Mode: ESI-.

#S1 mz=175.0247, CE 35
175.025 (999) (precursor)
115.004 (183) (C4H3O4- (C2H4O2 lost))
131.035 (29) (C5H7O4- (CO2 lost))
157.014 (9) (C6H5O5- (H2O lost))
147.030 (9) (C5H7O5- (CO lost))
113.024 (8) (C5H5O3- (CH2O3 lost))
Annotation: Ion formula C6H7O6-; adduct and structure open. Retention time: 87.8 min.

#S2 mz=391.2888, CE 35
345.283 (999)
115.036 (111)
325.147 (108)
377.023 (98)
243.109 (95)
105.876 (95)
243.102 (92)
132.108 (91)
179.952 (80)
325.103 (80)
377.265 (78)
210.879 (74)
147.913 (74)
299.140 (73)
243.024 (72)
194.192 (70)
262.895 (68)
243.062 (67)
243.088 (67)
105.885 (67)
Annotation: No confident match or formula. Retention time: 86.3 min.

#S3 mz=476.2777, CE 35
279.233 (999) (C18H31O2-)
280.236 (200)
Annotation: Ion C23H43NO7P-, likely [M-H]- of C23H44NO7P; structure open. Retention time: 78.5 min.

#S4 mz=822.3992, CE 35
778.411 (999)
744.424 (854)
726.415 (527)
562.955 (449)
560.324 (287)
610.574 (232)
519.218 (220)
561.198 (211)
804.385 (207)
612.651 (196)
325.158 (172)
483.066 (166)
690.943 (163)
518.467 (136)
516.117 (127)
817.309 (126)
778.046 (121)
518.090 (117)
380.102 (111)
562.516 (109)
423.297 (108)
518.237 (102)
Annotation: Unknown. Retention time: 90.8 min.

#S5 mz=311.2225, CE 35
293.212 (999) (C18H29O3- (H2O lost))
275.202 (492) (C18H27O2- (2 H2O lost))
201.113 (237) (C10H17O4-)
171.103 (109) (C9H15O3-)
185.119 (35) (C10H17O3-)
249.223 (28) (C17H29O- (CH2O3 lost))
231.212 (23)
Annotation: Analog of FA 18:2;O; mass difference +15.9949, +O. Ion C18H31O4-, neutral C18H32O4. The formula is firmer than the structure. Retention time: 79.0 min.

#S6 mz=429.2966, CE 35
399.287 (999) (C21H39N2O5- (CH2O lost))
342.265 (428) (C19H36NO4- (C3H5NO2 lost))
411.287 (204) (C22H39N2O5- (H2O lost))
173.057 (59) (C6H9N2O4-)
381.276 (22)
141.067 (21)
Annotation: Tentative composition C22H41N2O6-. Retention time: 86.6 min.

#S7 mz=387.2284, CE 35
221.093 (999) (C11H13N2O3-)
343.239 (118) (C21H31N2O2- (CO2 lost))
341.109 (108)
162.056 (23)
Annotation: Precursor ion composition C22H31N2O4-; no structure assigned. Retention time: 71.4 min.

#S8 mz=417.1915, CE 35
299.166 (999) (C19H23O3-)
297.150 (817) (C19H21O3-)
355.192 (604) (C22H27O4- (CH2O3 lost))
399.182 (596) (C23H27O6- (H2O lost))
373.203 (439) (C22H29O5- (CO2 lost))
357.172 (272) (C21H25O5- (C2H4O2 lost))
339.160 (202) (C21H23O4- (C2H6O3 lost))
313.182 (187) (C20H25O3-)
325.182 (136) (C21H25O3- (C2H4O4 lost))
371.184 (79)
273.187 (74) (C18H25O2-)
185.046 (73) (C8H9O5-)
369.169 (72)
311.202 (67) (C21H27O2-)
387.180 (56) (C22H27O6- (CH2O lost))
389.193 (42)
175.024 (41) (C6H7O6-)
233.793 (37)
325.146 (32)
343.189 (32)
261.995 (32)
295.170 (27)
Annotation: Ion formula C23H29O7-; adduct and structure open. Retention time: 87.6 min.

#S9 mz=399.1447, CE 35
367.119 (999) (C21H19O6- (CH4O lost))
384.122 (779) (C21H20O7-•)
369.098 (319) (C20H17O7- (C2H6 lost))
355.156 (261) (C21H23O5- (CO2 lost))
340.132 (69)
325.108 (65) (C19H17O5- (C3H6O2 lost))
337.072 (35)
221.097 (21)
Annotation: Tentative composition C22H23O7-. Retention time: 86.0 min.

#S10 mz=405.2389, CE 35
329.224 (999) (C20H29N2O2- (C2H4O3 lost))
361.250 (851) (C21H33N2O3- (CO2 lost))
260.202 (246) (C17H26NO-)
286.218 (246) (C19H28NO-)
318.208 (227) (C19H28NO3- (C3H5NO2 lost))
362.253 (205)
330.227 (181)
302.213 (122) (C19H28NO2-)
270.187 (87) (C18H24NO-)
286.182 (85) (C18H24NO2-)
373.214 (76) (C21H29N2O4- (CH4O lost))
192.067 (71) (C10H10NO3-)
344.224 (56) (C21H30NO3- (CH3NO2 lost))
287.212 (52) (C18H27N2O-)
292.229 (47) (C18H30NO2-)
258.187 (46) (C17H24NO-)
290.213 (43) (C18H28NO2-)
312.197 (43) (C20H26NO2- (C2H7NO3 lost))
217.196 (43) (C16H25-)
319.239 (39)
318.244 (36)
319.211 (35)
Annotation: Ion formula C22H33N2O5-; adduct and structure open. Retention time: 74.1 min.

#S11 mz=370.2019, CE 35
180.067 (999) (C9H10NO3-)
352.192 (416) (C22H26NO3- (H2O lost))
326.213 (316) (C21H28NO2- (CO2 lost))
324.160 (99) (C20H22NO3- (C2H6O lost))
298.182 (56) (C19H24NO2- (C3H4O2 lost))
328.192 (47) (C20H26NO3- (C2H2O lost))
286.247 (27)
282.119 (22)
326.170 (22)
Annotation: Tentative composition C22H28NO4-. Retention time: 89.9 min.

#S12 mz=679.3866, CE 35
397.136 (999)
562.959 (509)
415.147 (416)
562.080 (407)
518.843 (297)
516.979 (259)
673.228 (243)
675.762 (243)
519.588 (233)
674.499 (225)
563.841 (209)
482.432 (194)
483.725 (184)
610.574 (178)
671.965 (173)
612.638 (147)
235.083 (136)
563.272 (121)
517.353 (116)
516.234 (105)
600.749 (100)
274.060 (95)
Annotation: Unknown. Retention time: 81.5 min.

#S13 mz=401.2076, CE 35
357.218 (999) (C21H29N2O3- (CO2 lost))
314.213 (26)
274.181 (23)
Annotation: Ion C22H29N2O5-, likely [M-H]- of C22H30N2O5; structure open. Retention time: 73.2 min.

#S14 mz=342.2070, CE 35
298.218 (999) (C20H28NO- (CO2 lost))
324.197 (194) (C21H26NO2- (H2O lost))
Annotation: Tentative composition C21H28NO3-. Retention time: 89.0 min.

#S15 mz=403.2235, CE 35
385.214 (999) (C22H29N2O4- (H2O lost))
359.235 (939) (C21H31N2O3- (CO2 lost))
341.224 (475) (C21H29N2O2- (CH2O3 lost))
324.197 (422) (C21H26NO2- (CH5NO3 lost))
273.174 (227) (C17H23NO2-•)
317.224 (208) (C19H29N2O2- (C3H2O3 lost))
325.144 (206) (C20H21O4- (C2H10N2O lost))
339.238 (166)
298.219 (165) (C20H28NO-)
249.088 (155) (C12H13N2O4-)
276.197 (154) (C17H26NO2-)
357.248 (143)
162.092 (139) (C10H12NO-)
274.180 (135)
376.249 (81)
324.108 (77)
385.254 (75)
298.182 (71) (C19H24NO2-)
113.880 (62)
162.077 (61) (C6H12NO4-)
377.834 (59)
324.160 (58) (C20H22NO3- (C2H9NO2 lost))
Annotation: Tentative composition C22H31N2O5-. Retention time: 63.5 min.

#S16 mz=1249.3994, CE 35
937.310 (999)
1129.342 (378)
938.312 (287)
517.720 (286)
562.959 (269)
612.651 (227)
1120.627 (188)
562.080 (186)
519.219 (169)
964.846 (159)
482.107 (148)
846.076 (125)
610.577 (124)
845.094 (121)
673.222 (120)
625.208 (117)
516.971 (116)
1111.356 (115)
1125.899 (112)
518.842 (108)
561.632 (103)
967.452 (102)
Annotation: Unassigned. Retention time: 80.9 min.

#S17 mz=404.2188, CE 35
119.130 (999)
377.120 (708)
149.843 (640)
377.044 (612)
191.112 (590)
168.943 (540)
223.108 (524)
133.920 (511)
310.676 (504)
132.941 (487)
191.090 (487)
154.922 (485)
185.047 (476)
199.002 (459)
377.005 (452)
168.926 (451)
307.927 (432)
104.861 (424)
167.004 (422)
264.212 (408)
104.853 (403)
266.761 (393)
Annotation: Unknown. Retention time: 85.3 min.

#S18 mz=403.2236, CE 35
357.219 (999) (C21H29N2O3- (CH2O2 lost))
Annotation: Ion formula C22H31N2O5-; adduct and structure open. Retention time: 78.4 min.

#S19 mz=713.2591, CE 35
537.213 (999) (C30H33O9-)
505.187 (586) (C29H29O8-)
538.217 (280)
519.203 (192) (C30H31O8-)
506.191 (143)
369.134 (86) (C21H21O6-)
523.198 (65) (C29H31O9-)
551.229 (48) (C31H35O9-)
520.205 (44)
698.240 (34)
383.150 (33)
311.129 (30)
297.113 (28)
562.078 (28)
562.959 (28)
560.325 (26)
614.750 (25)
Annotation: Ion C40H41O12-, likely [M-H]- of C40H42O12; structure open. Retention time: 76.5 min.
Chance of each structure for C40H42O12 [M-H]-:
COc1cc(C=CC(=O)OCC(Cc2ccc(O)c(OC)c2)C(COC(=O)C=Cc2ccc(O)c(OC)c2)Cc2ccc(O)c(OC)c2)ccc1O, p=47%
COc1ccc(C=CC(=O)OCC(Cc2ccc(O)c(OC)c2)C(COC(=O)C=Cc2ccc(O)c(OC)c2)Cc2ccc(O)c(OC)c2)cc1O, p=4%
not listed, p=49%

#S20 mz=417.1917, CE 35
299.166 (999) (C19H23O3-)
399.182 (905) (C23H27O6- (H2O lost))
357.171 (701) (C21H25O5- (C2H4O2 lost))
339.160 (391) (C21H23O4- (C2H6O3 lost))
297.150 (316) (C19H21O3-)
355.193 (299) (C22H27O4- (CH2O3 lost))
313.181 (211) (C20H25O3-)
341.176 (124) (C21H25O4- (C2H4O3 lost))
185.045 (117) (C8H9O5-)
373.200 (107)
325.184 (106)
163.149 (104) (C12H19-)
277.323 (65)
221.101 (62)
357.103 (58)
221.115 (58)
237.290 (58)
225.818 (57)
195.143 (57)
137.850 (56)
183.837 (54)
237.190 (53)
Annotation: Ion formula C23H29O7-; adduct and structure open. Retention time: 89.7 min.

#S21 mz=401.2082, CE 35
357.219 (999) (C21H29N2O3- (CO2 lost))
314.213 (35)
274.182 (27)
Annotation: Ion C22H29N2O5-, likely [M-H]- of C22H30N2O5; structure open. Retention time: 72.2 min.

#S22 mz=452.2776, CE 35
255.233 (999) (C16H31O2-)
256.237 (78)
196.038 (45) (C5H11NO5P-)
407.266 (31)
Annotation: Fragments are those of a lysophosphatidylethanolamine. Mass fits LPE 16:0, C21H44NO7P, as [M-H]-. The spectrum gives chain length, not branching or attachment site. Retention time: 84.1 min.

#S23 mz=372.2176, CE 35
328.228 (999) (C21H30NO2- (CO2 lost))
296.202 (222) (C20H26NO- (C2H4O3 lost))
313.205 (53)
353.214 (42)
354.219 (23)
Annotation: Tentative composition C22H30NO4-. Retention time: 87.2 min.

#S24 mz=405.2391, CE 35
361.250 (999) (C21H33N2O3- (CO2 lost))
359.263 (39)
359.234 (37)
278.213 (30)
343.239 (27)
Annotation: Formula only (level 4): ion C22H33N2O5-; adduct uncertain. Retention time: 72.6 min.

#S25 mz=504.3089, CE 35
279.233 (999) (C18H31O2-)
224.070 (54) (C7H15NO5P-)
280.236 (20)
Annotation: Ion C25H47NO7P-, likely [M-H]- of C25H48NO7P; structure open. Retention time: 84.8 min.
Chance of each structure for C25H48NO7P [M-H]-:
CCCCCC=CCC=CCCCCCCCC(=O)OCC(O)COP(=O)(O)OCCN(C)C (in silico), p=13%
CCCCCC=CCC=CCCCCCCCC(=O)OC(CO)COP(=O)(O)OCCN(C)C, p=13%
not listed, p=74%

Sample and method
Listed for the study as a whole: Petroselinum crispum, blank sample
Instrument: LTQ-FT (Thermo Fisher Scientific)
Run details: treatment: cultivation shelf grown; cultivar: Paramount; organism: Petroselinum crispum
Dataset: LC-MS analysis of parsley
